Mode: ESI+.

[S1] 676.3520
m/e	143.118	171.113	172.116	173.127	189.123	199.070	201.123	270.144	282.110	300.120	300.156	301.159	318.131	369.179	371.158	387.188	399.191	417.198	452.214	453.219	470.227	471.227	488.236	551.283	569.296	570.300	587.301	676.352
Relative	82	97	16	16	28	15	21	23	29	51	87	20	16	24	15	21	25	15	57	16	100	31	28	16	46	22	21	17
Ion C28H50N7O12+, likely [M+H]+ of C28H49N7O12; structure open. Class: Carboxylic acids and derivatives. Estimated probability 0.98. Elutes at 109 s.
Assigned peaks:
  143.118 C7H15N2O+
  171.113 C8H15N2O2+
  189.123 C8H17N2O3+
  199.070 C8H11N2O4+
  201.123 C9H17N2O3+
  569.296 C25H41N6O9+
  587.301 C25H43N6O10+
  676.352 precursor

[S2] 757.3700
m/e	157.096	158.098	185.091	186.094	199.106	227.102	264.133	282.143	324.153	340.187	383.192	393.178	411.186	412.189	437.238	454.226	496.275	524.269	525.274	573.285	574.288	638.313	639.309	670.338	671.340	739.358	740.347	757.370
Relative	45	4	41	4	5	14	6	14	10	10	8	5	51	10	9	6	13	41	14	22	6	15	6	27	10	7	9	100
Ion C32H53N8O13+, likely [M+H]+ of C32H52N8O13; structure open. Class: Polypeptides. Estimated probability 0.97. Elutes at 161 s.
Assigned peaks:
  638.313 C28H44N7O10+
  739.358 C32H51N8O12+
  740.347 C32H50N7O13+
  757.370 precursor

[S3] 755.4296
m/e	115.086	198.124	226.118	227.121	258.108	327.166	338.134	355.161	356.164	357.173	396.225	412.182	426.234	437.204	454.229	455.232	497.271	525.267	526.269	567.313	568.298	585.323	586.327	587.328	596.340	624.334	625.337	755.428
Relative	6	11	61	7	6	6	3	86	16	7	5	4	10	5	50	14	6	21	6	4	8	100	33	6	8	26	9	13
Ion C34H59N8O11+, likely [M+H]+ of C34H58N8O11; structure open. Estimated probability 0.91. Elutes at 211 s.
Assigned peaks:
  115.086 C5H11N2O+
  198.124 C9H16N3O2+
  226.118 C10H16N3O3+
  755.428 precursor

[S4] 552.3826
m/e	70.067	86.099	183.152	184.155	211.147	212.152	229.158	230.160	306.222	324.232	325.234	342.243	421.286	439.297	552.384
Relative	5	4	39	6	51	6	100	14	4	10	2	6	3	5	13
Ion C28H50N5O6+, likely [M+H]+ of C28H49N5O6; structure open. Class: Carboxylic acids and derivatives. Estimated probability 0.98. Elutes at 242 s.
Assigned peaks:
  70.067 C4H8N+
  324.232 C17H30N3O3+
Possible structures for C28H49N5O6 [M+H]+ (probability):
  CC(C)CC(N)C(=O)N1CCCC1C(=O)NC(CC(C)C)C(=O)N1CCCC1C(=O)NC(CC(C)C)C(=O)O, p=0.33
  CCC(C)C(N)C(=O)N1CCCC1C(=O)NC(C(=O)N1CCCC1C(=O)NC(C(=O)O)C(C)CC)C(C)CC (in silico), p=0.10
  other, p=0.57

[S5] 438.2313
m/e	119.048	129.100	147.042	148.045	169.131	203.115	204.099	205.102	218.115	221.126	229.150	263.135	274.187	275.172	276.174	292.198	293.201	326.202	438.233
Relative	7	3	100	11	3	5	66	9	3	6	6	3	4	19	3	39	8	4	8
Neutral formula C24H28O5 ([M+CH3CN+H]+); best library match 3-(4-methoxyphenyl)-1-[2,4,6-trimethoxy-3-(3-methylbut-2-enyl)phenyl]prop-2-en-1-one, SMILES COc1ccc(C=CC(=O)c2c(OC)cc(OC)c(CC=C(C)C)c2OC)cc1. Isomers are not excluded. Class: Phenylpropanoids and polyketides > Linear 1,3-diarylpropanoids. Elutes at 198 s.
Assigned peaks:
  119.048 C8H7O+

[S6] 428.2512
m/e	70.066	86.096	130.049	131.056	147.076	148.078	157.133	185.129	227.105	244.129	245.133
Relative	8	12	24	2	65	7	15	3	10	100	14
Ion C19H34N5O6+, likely [M+H]+ of C19H33N5O6; structure open. Class: Polypeptides. Estimated probability 0.98. Elutes at 71 s.
Assigned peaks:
  70.066 C4H8N+
  86.096 C5H12N+
  130.049 C5H8NO3+
  147.076 C5H11N2O3+
  157.133 C8H17N2O+
  244.129 C10H18N3O4+
Possible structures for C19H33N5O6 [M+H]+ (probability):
  CCC(C)C(NC(=O)C(C)N)C(=O)N1CCCC1C(=O)NC(CCC(N)=O)C(=O)O (in silico), p=0.14
  CC(C)CC(NC(=O)C(C)N)C(=O)N1CCCC1C(=O)NC(CCC(N)=O)C(=O)O (in silico), p=0.09
  other, p=0.77

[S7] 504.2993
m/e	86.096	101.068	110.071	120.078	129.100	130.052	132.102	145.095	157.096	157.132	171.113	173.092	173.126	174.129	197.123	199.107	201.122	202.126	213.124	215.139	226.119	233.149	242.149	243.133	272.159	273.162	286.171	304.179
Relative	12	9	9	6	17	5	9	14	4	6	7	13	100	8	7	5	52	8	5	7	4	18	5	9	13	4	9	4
Ion C22H42N5O8+, likely [M+H]+ of C22H41N5O8; structure open. Class: Carboxylic acids and derivatives. Estimated probability 0.95. Elutes at 173 s.
Assigned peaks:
  86.096 C5H12N+
  110.071 C5H8N3+
  132.102 C6H14NO2+
  171.113 C8H15N2O2+
  173.092 C7H13N2O3+
  197.123 C5H17N4O4+
  199.107 C9H15N2O3+
  213.124 C10H17N2O3+
  215.139 C10H19N2O3+
  226.119 C10H16N3O3+
  233.149 C10H21N2O4+
  286.171 C8H24N5O6+
  304.179 C14H26NO6+

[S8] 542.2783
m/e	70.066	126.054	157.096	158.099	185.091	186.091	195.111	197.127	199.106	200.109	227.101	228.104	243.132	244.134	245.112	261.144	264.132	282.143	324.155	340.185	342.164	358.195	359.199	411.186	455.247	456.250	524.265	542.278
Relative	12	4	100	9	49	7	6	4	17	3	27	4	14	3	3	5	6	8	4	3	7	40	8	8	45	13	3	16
Ion C24H40N5O9+, likely [M+H]+ of C24H39N5O9; structure open. Class: Polypeptides. Estimated probability 0.98. Elutes at 170 s.
Assigned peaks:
  70.066 C4H8N+
  261.144 C11H21N2O5+
  411.186 C18H27N4O7+
  455.247 C21H35N4O7+
  542.278 precursor
Possible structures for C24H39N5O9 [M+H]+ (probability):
  CC(C)CC(NC(=O)C(CCC(=O)O)NC(=O)C1CCCN1C(=O)C1CCCN1C(=O)C(N)CO)C(=O)O (in silico), p=0.12
  CCC(C)C(NC(=O)C(CCC(=O)O)NC(=O)C1CCCN1C(=O)C1CCCN1C(=O)C(N)CO)C(=O)O (in silico), p=0.08
  other, p=0.80

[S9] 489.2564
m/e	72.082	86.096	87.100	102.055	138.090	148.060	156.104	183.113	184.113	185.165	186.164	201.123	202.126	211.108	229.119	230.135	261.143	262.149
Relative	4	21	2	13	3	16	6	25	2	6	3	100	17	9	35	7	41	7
Composition C21H37N4O9+; not identified further. Class: Polypeptides. Estimated probability 0.99. Elutes at 102 s.
Assigned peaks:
  86.096 C5H12N+
  102.055 C4H8NO2+
  148.060 C5H10NO4+
  156.104 C8H14NO2+
  183.113 C9H15N2O2+
  185.165 C10H21N2O+
  201.123 C9H17N2O3+
  211.108 C10H15N2O3+
  229.119 C10H17N2O4+
  261.143 C11H21N2O5+

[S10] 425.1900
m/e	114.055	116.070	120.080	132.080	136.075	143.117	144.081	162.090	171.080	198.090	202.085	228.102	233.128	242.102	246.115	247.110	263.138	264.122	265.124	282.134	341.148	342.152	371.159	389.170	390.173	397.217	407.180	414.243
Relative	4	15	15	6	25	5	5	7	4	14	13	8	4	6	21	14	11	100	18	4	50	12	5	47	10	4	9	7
Ion C20H29N2O8+, likely [M+H]+ of C20H28N2O8; structure open. Class: Carboxylic acids and derivatives. Estimated probability 0.97. Elutes at 163 s.
Assigned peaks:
  116.070 C5H10NO2+
  132.080 C9H10N+
  136.075 C8H10NO+
  143.117 C7H15N2O+
  144.081 C10H10N+
  162.090 C10H12NO+
  171.080 C12H11O+
  198.090 C13H12NO+
  202.085 C12H12NO2+
  228.102 C14H14NO2+
  242.102 C11H16NO5+
  246.115 C14H16NO3+
  263.138 C14H19N2O3+
  264.122 C14H18NO4+
  341.148 C19H21N2O4+
  371.159 C20H23N2O5+
  389.170 C20H25N2O6+
  407.180 C20H27N2O7+
Possible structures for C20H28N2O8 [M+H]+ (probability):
  O=C(CNC(Cc1ccccc1)C(=O)N1CCCC1C(=O)O)C(O)C(O)C(O)CO (in silico), p=0.19
  O=C(O)C1CCCN1C(=O)C(Cc1ccccc1)NCC1(O)OC(CO)C(O)C1O (in silico), p=0.04
  other, p=0.77

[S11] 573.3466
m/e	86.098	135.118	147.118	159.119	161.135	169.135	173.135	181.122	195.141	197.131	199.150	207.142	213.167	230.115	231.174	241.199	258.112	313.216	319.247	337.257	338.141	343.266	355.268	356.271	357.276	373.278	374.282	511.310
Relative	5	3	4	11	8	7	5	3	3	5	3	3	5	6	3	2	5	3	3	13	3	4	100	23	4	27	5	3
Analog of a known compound (CC(CCC(=O)O)C1CCC2C3C(O)CC4CC(OS(=O)(=O)O)CCC4(C)C3CC(O)C12C); mass difference +84.0939, +C6H12. (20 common, 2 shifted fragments) So [M+H]+ of C30H52O8S. The scaffold is a hypothesis. Elutes at 263 s.
Assigned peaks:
  147.118 C11H15+
  161.135 C9H21S+
  207.142 C10H23O2S+
  213.167 C13H25S+
  241.199 C15H29S+

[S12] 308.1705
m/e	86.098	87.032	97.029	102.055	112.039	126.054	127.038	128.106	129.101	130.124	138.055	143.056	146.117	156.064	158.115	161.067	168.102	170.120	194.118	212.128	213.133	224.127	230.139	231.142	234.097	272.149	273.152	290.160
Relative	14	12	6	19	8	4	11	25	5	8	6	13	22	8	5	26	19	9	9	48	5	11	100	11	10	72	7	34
Ion C13H26NO7+, likely [M+H]+ of C13H25NO7; structure open. Class: Carboxylic acids and derivatives. Estimated probability 0.98. Elutes at 61 s.
Assigned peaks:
  86.098 C5H12N+
  97.029 C5H5O2+
  102.055 C4H8NO2+
  112.039 C5H6NO2+
  126.054 C6H8NO2+
  127.038 C6H7O3+
  128.106 C7H14NO+
  130.124 C7H16NO+
  138.055 C7H8NO2+
  146.117 C7H16NO2+
  156.064 C7H10NO3+
  168.102 C9H14NO2+
  170.120 C9H16NO2+
  194.118 C11H16NO2+
  212.128 C11H18NO3+
  224.127 C12H18NO3+
  230.139 C11H20NO4+
  234.097 C9H16NO6+
  272.149 C13H22NO5+
  290.160 C13H24NO6+

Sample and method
Organism: Mus musculus
Acquired on: impact
Method: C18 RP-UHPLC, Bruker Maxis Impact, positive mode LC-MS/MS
